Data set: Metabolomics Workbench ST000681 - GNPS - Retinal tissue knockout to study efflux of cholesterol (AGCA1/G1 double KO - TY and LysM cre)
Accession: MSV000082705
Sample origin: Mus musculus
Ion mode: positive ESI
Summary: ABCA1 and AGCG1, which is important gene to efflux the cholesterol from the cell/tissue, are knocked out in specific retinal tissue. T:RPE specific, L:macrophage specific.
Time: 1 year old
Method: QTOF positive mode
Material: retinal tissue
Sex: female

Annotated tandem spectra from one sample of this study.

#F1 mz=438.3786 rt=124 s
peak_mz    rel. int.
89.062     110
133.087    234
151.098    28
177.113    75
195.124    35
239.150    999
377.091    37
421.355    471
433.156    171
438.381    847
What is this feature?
Assigned ions: 421.355 C23H49O6+, 239.150 C10H23O6+. C23H52NO6+; most likely C23H48O6 as [M+NH4]+. No structure assigned. Likely class: Organooxygen compounds.
Ranked candidates for C23H48O6 [M+NH4]+: 2-[2-[2-[2-(2-tridecoxyethoxy)ethoxy]ethoxy]ethoxy]ethanol, CCCCCCCCCCCCCOCCOCCOCCOCCOCCO (0.16) | CCCCCCCCCCCC(C)OCCOCCOCCOCCOCCO (in silico) (0.06) | something else (0.78)

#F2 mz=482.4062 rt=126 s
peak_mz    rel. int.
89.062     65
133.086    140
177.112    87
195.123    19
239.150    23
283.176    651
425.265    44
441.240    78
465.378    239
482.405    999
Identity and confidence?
C25H56NO7+; most likely C25H52O7 as [M+NH4]+. No structure assigned. Likely class: Organooxygen compounds.
Ranked candidates for C25H52O7 [M+NH4]+: CCCCCCCCCCCCCOCCOCCOCCOCCOCCOCCO (0.22) | CCCCCCCCCCCC(C)OCCOCCOCCOCCOCCOCCO (in silico) (0.10) | something else (0.68)

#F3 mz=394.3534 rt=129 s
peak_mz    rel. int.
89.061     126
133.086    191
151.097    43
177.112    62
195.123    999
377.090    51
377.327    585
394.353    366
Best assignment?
Main product ions: 377.327 C21H45O5+, 195.123 C8H19O5+, 151.097 C6H15O4+. C21H48NO5+; most likely C21H44O5 as [M+NH4]+. No structure assigned. Likely class: Organooxygen compounds.
Ranked candidates for C21H44O5 [M+NH4]+: 2-[2-[2-(2-tridecoxyethoxy)ethoxy]ethoxy]ethanol, CCCCCCCCCCCCCOCCOCCOCCOCCO (0.26) | 2-[2-[2-[2-(11-methyldodecoxy)ethoxy]ethoxy]ethoxy]ethanol, CC(C)CCCCCCCCCCOCCOCCOCCOCCO (0.03) | something else (0.71)

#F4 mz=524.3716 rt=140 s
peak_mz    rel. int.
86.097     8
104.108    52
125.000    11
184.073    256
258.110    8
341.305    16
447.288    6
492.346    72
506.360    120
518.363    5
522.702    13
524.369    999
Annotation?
LPC 18:0, C26H54NO7P, [M+H]+; lysophosphatidylcholine by its class-specific fragments.

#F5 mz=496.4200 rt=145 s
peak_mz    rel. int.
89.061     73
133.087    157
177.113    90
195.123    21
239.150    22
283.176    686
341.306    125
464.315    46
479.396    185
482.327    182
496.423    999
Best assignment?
Assigned ions: 479.396 C26H55O7+, 283.176 C12H27O7+. C26H58NO7+; most likely C26H54O7 as [M+NH4]+. No structure assigned. Likely class: Organooxygen compounds.
Ranked candidates for C26H54O7 [M+NH4]+: 3,6,9,12,15,18-Hexaoxadotriacontan-1-ol, CCCCCCCCCCCCCCOCCOCCOCCOCCOCCOCCO (0.30) | CCCCCCCCCCCCC(C)OCCOCCOCCOCCOCCOCCO (in silico) (0.07) | something else (0.63)

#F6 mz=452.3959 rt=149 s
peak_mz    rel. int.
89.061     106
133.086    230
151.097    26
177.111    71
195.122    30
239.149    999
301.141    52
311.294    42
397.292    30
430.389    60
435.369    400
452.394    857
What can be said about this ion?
C24H54NO6+; most likely C24H50O6 as [M+NH4]+. No structure assigned. Likely class: Organooxygen compounds.
Ranked candidates for C24H50O6 [M+NH4]+: CCCCCCCCCCCCCCOCCOCCOCCOCCOCCO (0.43) | CCCCCCCCCCCCC(C)OCCOCCOCCOCCOCCO (in silico) (0.05) | something else (0.52)

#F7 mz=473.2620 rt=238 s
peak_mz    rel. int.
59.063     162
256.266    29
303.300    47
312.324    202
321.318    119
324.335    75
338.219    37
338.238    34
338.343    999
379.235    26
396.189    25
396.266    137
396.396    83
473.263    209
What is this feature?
Unassigned.

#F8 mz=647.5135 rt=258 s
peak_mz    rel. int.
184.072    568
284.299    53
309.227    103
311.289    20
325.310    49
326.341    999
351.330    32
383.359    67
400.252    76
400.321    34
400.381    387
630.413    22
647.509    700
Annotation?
Fragments: 326.341 C21H44NO+, 184.072 C5H15NO4P+. Lipid: SM 30:1;O2 (C35H71N2O6P, [M+H]+). Only the total of carbons and double bonds is known.

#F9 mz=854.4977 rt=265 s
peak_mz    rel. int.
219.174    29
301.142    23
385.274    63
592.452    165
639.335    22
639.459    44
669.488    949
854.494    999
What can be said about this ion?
Level 3: PS 42:11 | C48H72NO10P | [M+H]+. Sum composition; the individual chains are not resolved.

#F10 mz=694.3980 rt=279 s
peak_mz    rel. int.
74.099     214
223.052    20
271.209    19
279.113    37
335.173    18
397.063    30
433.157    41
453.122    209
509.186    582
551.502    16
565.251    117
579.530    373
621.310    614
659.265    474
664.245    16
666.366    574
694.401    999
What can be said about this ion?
Unknown.

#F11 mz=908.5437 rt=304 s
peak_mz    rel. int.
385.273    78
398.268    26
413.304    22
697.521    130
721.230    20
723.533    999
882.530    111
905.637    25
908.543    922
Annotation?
Fragments are those of a phosphatidylserine. Mass fits PS 46:12, C52H78NO10P, as [M+H]+.

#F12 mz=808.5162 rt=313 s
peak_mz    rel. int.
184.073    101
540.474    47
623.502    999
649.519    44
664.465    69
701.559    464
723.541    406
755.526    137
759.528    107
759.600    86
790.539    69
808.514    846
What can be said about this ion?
Fragments are those of a phosphatidylserine. Mass fits PS 38:6, C44H74NO10P, as [M+H]+.

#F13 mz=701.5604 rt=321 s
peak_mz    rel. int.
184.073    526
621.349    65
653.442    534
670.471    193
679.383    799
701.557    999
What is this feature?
sphingomyelin; SM 34:2;O2; C39H77N2O6P; [M+H]+.

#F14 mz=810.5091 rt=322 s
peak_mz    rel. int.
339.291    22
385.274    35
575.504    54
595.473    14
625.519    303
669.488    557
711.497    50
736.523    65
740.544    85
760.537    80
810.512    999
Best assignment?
Peaks explained: 625.519 C41H69O4+, 575.504 C37H67O4+. phosphatidylethanolamine; PE 42:11; C47H72NO8P; [M+H]+.

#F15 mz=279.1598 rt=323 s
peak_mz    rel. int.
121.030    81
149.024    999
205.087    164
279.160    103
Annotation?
The ion is C16H23O4+. Likely class: Benzene and substituted derivatives. Possibly formed in the source.

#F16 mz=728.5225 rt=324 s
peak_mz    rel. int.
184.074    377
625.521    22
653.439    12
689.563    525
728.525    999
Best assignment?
[M+H]+ of PC 32:3, C40H74NO8P (rule-based lipid annotation).

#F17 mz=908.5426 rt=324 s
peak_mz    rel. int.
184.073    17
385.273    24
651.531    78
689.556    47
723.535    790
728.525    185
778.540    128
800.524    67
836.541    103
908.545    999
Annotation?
Level 3: PS 46:12 | C52H78NO10P | [M+H]+.

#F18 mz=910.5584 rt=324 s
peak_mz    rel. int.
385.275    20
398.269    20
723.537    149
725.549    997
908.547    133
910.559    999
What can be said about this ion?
phosphatidylserine; PS 46:11; C52H80NO10P; [M+H]+.

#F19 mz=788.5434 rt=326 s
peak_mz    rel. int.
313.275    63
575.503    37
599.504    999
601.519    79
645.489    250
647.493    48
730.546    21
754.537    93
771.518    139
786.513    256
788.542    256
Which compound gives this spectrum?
[M+NH4]+ of PG 36:4, C42H75O10P (rule-based lipid annotation).

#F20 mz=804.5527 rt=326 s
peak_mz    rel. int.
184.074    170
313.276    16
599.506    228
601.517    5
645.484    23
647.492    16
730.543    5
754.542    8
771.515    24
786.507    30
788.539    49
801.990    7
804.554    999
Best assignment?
phosphatidylcholine; PC 38:7; C46H78NO8P; [M+H]+.

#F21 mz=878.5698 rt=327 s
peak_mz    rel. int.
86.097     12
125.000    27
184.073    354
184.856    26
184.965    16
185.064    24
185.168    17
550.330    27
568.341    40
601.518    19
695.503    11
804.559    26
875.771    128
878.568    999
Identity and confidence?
Main product ions: 601.518 C39H69O4+, 550.330 C30H49NO6P+, 184.073 C5H15NO4P+, 125.000 C2H6O4P+. phosphatidylcholine; PC 44:12; C52H80NO8P; [M+H]+.

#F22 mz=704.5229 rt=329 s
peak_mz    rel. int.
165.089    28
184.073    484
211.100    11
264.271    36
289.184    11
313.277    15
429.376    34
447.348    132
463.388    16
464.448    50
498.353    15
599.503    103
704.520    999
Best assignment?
Fragment formulas: 464.448 C30H58NO2+, 264.271 C18H34N+, 184.073 C5H15NO4P+. PC 30:1, C38H74NO8P, [M+H]+; phosphatidylcholine by its class-specific fragments.

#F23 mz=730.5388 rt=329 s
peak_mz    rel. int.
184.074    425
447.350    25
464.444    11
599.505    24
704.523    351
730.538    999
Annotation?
phosphatidylcholine; PC 32:2; C40H76NO8P; [M+H]+.

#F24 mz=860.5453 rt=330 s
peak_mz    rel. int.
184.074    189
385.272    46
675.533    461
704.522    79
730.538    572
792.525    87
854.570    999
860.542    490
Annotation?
Level 3: PS 42:8 | C48H78NO10P | [M+H]+.

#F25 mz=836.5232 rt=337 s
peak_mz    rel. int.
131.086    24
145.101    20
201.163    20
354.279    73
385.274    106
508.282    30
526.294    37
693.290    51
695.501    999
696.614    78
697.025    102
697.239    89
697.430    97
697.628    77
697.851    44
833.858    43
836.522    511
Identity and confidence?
PE 44:12, C49H74NO8P, [M+H]+; phosphatidylethanolamine by its class-specific fragments.
